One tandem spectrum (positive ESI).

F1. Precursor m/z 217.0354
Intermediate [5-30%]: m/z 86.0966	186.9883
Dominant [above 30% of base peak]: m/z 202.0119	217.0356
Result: No confident match or formula. Retention time: 138 s.

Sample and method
Source given for the study: Ocean Environmental Samples
Acquired on: Q Exactive
Sample metadata: setting: ocean, CCE P2107 cruise; method: Q Exactive
Dataset: 220420 CCEP2107JA EnvMetabOrbi
Keywords: Ocean
Repository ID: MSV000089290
